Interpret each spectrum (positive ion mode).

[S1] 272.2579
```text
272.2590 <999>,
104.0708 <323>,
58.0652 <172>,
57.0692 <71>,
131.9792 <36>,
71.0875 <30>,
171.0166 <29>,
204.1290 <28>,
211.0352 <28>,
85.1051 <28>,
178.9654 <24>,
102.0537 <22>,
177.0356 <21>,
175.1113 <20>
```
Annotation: Ion C16H34NO2+, likely [M+H]+ of C16H33NO2; structure open. Class: Carboxylic acids and derivatives. Estimated probability 0.93. Eluted at 517 s.
Peak assignments: 57.0692: C4H9+; 58.0652: C3H8N+; 104.0708: C4H10NO2+; 272.2590: C16H34NO2+ precursor
Candidates for C16H33NO2 [M+H]+, with the chance of each: 2-(Dodecyldimethylammonio)acetate, CCCCCCCCCCCC[N+](C)(C)CC(=O)[O-], p=46%; not listed, p=54%

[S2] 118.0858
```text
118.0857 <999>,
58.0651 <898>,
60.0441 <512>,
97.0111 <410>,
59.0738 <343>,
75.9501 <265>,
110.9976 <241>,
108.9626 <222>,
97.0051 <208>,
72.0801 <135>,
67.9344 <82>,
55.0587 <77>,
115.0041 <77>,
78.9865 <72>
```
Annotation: Composition C5H12NO2+; not identified further. Estimated probability 1.00. Eluted at 378 s.
Peak assignments: 58.0651: C3H8N+ (loss of C2H4O2); 60.0441: C2H6NO+ (loss of C3H6O); 72.0801: C4H10N+ (loss of CH2O2); 118.0857: C5H12NO2+ precursor

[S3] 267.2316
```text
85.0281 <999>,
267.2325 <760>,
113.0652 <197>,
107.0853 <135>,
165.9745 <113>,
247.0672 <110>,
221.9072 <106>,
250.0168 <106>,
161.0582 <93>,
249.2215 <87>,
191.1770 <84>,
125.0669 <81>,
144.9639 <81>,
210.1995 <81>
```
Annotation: Composition C17H31O2+; not identified further. Estimated probability 0.98. Eluted at 384 s.
Peak assignments: 85.0281: C4H5O2+; 107.0853: C8H11+; 249.2215: C17H29O+ (loss of H2O); 267.2325: C17H31O2+ precursor
Candidates for C17H30O2 [M+H]+, with the chance of each: Hydroprene, CCOC(=O)C=C(C)C=CCC(C)CCCC(C)C, p=11%; CC1(C)CCCC2(C)C1CCC1(C)OC(O)CCC12, p=3%; not listed, p=86%

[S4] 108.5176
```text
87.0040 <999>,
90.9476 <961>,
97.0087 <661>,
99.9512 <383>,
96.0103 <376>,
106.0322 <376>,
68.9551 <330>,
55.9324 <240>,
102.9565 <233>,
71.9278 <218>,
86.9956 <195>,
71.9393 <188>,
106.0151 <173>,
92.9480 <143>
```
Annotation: Not annotated. Eluted at 449 s.

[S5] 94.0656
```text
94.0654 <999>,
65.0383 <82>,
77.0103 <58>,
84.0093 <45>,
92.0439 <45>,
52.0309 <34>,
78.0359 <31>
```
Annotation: No confident match or formula. Eluted at 515 s.

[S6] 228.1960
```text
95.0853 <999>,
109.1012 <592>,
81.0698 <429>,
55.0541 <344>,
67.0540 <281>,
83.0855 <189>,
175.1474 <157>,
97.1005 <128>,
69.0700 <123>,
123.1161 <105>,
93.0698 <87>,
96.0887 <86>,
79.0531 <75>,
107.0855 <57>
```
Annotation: Composition C13H26NO2+; not identified further. Estimated probability 1.00. Eluted at 497 s.
Peak assignments: 55.0541: C4H7+; 67.0540: C5H7+; 69.0700: C5H9+; 81.0698: C6H9+; 83.0855: C6H11+; 93.0698: C7H9+; 95.0853: C7H11+; 97.1005: C7H13+; 107.0855: C8H11+; 109.1012: C8H13+; 123.1161: C9H15+; 175.1474: C13H19+ (loss of 2 H2O + NH3)

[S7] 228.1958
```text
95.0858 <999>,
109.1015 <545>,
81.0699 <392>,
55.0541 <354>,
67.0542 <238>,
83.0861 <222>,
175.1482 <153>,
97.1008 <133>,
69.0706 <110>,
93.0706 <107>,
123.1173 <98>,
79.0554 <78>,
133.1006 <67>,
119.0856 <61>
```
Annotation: Composition C13H26NO2+; not identified further. Estimated probability 1.00. Eluted at 495 s.
Peak assignments: 55.0541: C4H7+; 67.0542: C5H7+; 69.0706: C5H9+; 81.0699: C6H9+; 83.0861: C6H11+; 93.0706: C7H9+; 95.0858: C7H11+; 97.1008: C7H13+; 109.1015: C8H13+; 119.0856: C9H11+; 123.1173: C9H15+; 133.1006: C10H13+ (loss of C3H13NO2); 175.1482: C13H19+ (loss of 2 H2O + NH3)

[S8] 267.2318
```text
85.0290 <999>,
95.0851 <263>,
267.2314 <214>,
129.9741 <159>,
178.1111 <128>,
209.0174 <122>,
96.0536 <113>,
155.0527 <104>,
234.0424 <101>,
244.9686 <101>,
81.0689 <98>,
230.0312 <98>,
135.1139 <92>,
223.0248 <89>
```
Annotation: Composition C17H31O2+; not identified further. Estimated probability 0.91. Eluted at 359 s.
Peak assignments: 81.0689: C6H9+; 85.0290: C4H5O2+; 95.0851: C7H11+; 267.2314: C17H31O2+ precursor
Candidates for C17H30O2 [M+H]+, with the chance of each: Hydroprene, CCOC(=O)C=C(C)C=CCC(C)CCCC(C)C, p=46%; tridecyl but-3-ynoate, C#CCC(=O)OCCCCCCCCCCCCC, p=3%; not listed, p=51%

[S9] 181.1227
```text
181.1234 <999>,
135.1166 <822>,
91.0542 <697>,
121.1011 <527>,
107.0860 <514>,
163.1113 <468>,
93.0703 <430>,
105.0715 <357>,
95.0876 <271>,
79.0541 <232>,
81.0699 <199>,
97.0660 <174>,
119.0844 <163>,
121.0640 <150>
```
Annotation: Ion C11H17O2+, likely [M+H]+ of C11H16O2; structure open. Estimated probability 0.96. Eluted at 482 s.
Peak assignments: 79.0541: C6H7+; 81.0699: C6H9+; 91.0542: C7H7+ (loss of C4H10O2); 93.0703: C7H9+ (loss of C4H8O2); 107.0860: C8H11+ (loss of C3H6O2); 121.0640: C8H9O+ (loss of C3H8O); 121.1011: C9H13+ (loss of C2H4O2); 135.1166: C10H15+ (loss of CH2O2); 163.1113: C11H15O+ (loss of H2O); 181.1234: C11H17O2+ precursor
Candidates for C11H16O2 [M+H]+, with the chance of each: Dihydroactinidiolide, CC1(C)CCCC2(C)OC(=O)C=C12, p=14%; not listed, p=86%

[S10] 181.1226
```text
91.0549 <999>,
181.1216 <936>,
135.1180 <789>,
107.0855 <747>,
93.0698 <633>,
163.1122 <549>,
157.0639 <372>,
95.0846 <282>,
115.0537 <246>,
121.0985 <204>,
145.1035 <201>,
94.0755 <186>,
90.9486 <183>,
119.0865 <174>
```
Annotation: Ion C11H17O2+, likely [M+H]+ of C11H16O2; structure open. Estimated probability 0.94. Eluted at 479 s.
Peak assignments: 91.0549: C7H7+ (loss of C4H10O2); 93.0698: C7H9+ (loss of C4H8O2); 95.0846: C7H11+ (loss of C4H6O2); 107.0855: C8H11+ (loss of C3H6O2); 115.0537: C9H7+ (loss of C2H10O2); 119.0865: C9H11+ (loss of C2H6O2); 163.1122: C11H15O+ (loss of H2O); 181.1216: C11H17O2+ precursor
Candidates for C11H16O2 [M+H]+, with the chance of each: Dihydroactinidiolide, CC1(C)CCCC2(C)OC(=O)C=C12, p=13%; not listed, p=87%

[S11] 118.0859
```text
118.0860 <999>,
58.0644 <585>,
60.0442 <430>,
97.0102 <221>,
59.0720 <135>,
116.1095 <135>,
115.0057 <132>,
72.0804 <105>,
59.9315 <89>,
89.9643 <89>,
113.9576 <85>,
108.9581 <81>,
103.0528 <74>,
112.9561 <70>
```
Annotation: Composition C5H12NO2+; not identified further. Estimated probability 1.00. Eluted at 441 s.
Peak assignments: 58.0644: C3H8N+ (loss of C2H4O2); 60.0442: C2H6NO+ (loss of C3H6O); 72.0804: C4H10N+ (loss of CH2O2); 118.0860: C5H12NO2+ precursor

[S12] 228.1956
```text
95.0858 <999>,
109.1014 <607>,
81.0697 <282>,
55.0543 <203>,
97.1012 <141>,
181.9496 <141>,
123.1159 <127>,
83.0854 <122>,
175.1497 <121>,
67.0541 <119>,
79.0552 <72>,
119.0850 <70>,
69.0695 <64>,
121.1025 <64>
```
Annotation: Composition C13H26NO2+; not identified further. Estimated probability 0.98. Eluted at 491 s.
Peak assignments: 55.0543: C4H7+; 67.0541: C5H7+; 69.0695: C5H9+; 79.0552: C6H7+; 81.0697: C6H9+; 83.0854: C6H11+; 95.0858: C7H11+; 97.1012: C7H13+; 109.1014: C8H13+; 119.0850: C9H11+; 123.1159: C9H15+

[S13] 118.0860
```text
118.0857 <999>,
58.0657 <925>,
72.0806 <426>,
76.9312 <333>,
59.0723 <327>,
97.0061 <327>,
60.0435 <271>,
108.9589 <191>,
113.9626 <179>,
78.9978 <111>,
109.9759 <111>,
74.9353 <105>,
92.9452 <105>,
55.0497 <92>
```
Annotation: Composition C5H12NO2+; not identified further. Class: Carboxylic acids and derivatives. Estimated probability 1.00. Eluted at 439 s.
Peak assignments: 58.0657: C3H8N+ (loss of C2H4O2); 60.0435: C2H6NO+ (loss of C3H6O); 72.0806: C4H10N+ (loss of CH2O2); 118.0857: C5H12NO2+ precursor

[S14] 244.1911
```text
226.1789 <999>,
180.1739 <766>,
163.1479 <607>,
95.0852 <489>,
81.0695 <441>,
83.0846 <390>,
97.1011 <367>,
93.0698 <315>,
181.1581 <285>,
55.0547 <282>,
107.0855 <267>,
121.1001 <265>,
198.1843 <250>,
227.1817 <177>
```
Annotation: Composition C13H26NO3+; not identified further. Class: Fatty Acyls. Estimated probability 1.00. Eluted at 468 s.
Peak assignments: 55.0547: C4H7+; 81.0695: C6H9+; 83.0846: C6H11+; 93.0698: C7H9+; 95.0852: C7H11+; 97.1011: C7H13+; 107.0855: C8H11+; 163.1479: C12H19+ (loss of CH7NO3); 180.1739: C12H22N+ (loss of CH2O2 + H2O); 181.1581: C12H21O+ (loss of CH5NO2); 198.1843: C12H24NO+ (loss of CH2O2); 226.1789: C13H24NO2+ (loss of H2O)

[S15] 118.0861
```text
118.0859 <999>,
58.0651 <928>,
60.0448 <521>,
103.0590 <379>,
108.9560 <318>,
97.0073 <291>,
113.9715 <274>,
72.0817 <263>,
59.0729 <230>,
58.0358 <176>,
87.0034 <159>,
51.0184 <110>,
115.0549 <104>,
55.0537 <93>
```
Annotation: Composition C5H12NO2+; not identified further. Class: Carboxylic acids and derivatives. Estimated probability 1.00. Eluted at 380 s.
Peak assignments: 55.0537: C4H7+ (loss of CH5NO2); 58.0651: C3H8N+ (loss of C2H4O2); 60.0448: C2H6NO+ (loss of C3H6O); 72.0817: C4H10N+ (loss of CH2O2); 118.0859: C5H12NO2+ precursor

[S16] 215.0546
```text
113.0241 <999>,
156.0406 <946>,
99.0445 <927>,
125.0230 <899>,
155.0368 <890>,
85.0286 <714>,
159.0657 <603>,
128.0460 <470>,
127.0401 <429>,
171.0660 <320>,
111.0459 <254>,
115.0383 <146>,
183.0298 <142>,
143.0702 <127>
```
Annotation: Ion C9H11O6+, likely [M+H]+ of C9H10O6; structure open. Estimated probability 0.92. Eluted at 394 s.
Peak assignments: 85.0286: C4H5O2+; 99.0445: C5H7O2+; 113.0241: C5H5O3+; 115.0383: C5H7O3+; 125.0230: C6H5O3+ (loss of C3H6O3); 143.0702: C7H11O3+ (loss of C2O3); 159.0657: C7H11O4+ (loss of C2O2); 171.0660: C8H11O4+ (loss of CO2); 183.0298: C8H7O5+ (loss of CH4O)

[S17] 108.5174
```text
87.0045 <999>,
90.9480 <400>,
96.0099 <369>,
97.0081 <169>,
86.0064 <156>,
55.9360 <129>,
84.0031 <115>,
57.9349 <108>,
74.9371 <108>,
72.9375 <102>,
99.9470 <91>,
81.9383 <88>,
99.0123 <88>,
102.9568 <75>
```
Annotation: No annotation. Eluted at 465 s.

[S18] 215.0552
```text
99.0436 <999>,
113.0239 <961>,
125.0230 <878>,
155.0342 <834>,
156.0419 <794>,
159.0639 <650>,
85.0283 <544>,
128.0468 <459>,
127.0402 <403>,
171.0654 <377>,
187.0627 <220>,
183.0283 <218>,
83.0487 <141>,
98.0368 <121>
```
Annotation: Ion C9H11O6+, likely [M+H]+ of C9H10O6; structure open. Estimated probability 0.93. Eluted at 395 s.
Peak assignments: 83.0487: C5H7O+; 85.0283: C4H5O2+; 99.0436: C5H7O2+; 113.0239: C5H5O3+; 125.0230: C6H5O3+ (loss of C3H6O3); 155.0342: C7H7O4+ (loss of C2H4O2); 156.0419: C7H8O4+•; 171.0654: C8H11O4+ (loss of CO2); 183.0283: C8H7O5+ (loss of CH4O)

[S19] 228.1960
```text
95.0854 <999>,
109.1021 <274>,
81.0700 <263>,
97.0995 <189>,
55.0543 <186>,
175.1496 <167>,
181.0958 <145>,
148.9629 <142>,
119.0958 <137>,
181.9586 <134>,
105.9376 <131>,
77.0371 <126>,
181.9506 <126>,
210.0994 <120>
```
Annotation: Composition C13H26NO2+; not identified further. Estimated probability 0.92. Eluted at 510 s.
Peak assignments: 55.0543: C4H7+; 81.0700: C6H9+; 95.0854: C7H11+; 109.1021: C8H13+

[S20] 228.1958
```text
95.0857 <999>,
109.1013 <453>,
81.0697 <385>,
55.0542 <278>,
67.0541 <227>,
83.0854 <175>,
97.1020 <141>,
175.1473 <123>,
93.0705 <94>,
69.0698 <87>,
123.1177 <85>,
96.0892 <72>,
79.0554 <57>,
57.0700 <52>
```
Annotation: Composition C13H26NO2+; not identified further. Class: Fatty Acyls. Estimated probability 1.00. Eluted at 496 s.
Peak assignments: 55.0542: C4H7+; 57.0700: C4H9+; 67.0541: C5H7+; 69.0698: C5H9+; 81.0697: C6H9+; 83.0854: C6H11+; 93.0705: C7H9+; 95.0857: C7H11+; 97.1020: C7H13+; 109.1013: C8H13+; 123.1177: C9H15+; 175.1473: C13H19+ (loss of 2 H2O + NH3)

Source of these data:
Organism or sample type: Dictyotales
Instrument: UHPLC-ESI-MS qTof
Preparation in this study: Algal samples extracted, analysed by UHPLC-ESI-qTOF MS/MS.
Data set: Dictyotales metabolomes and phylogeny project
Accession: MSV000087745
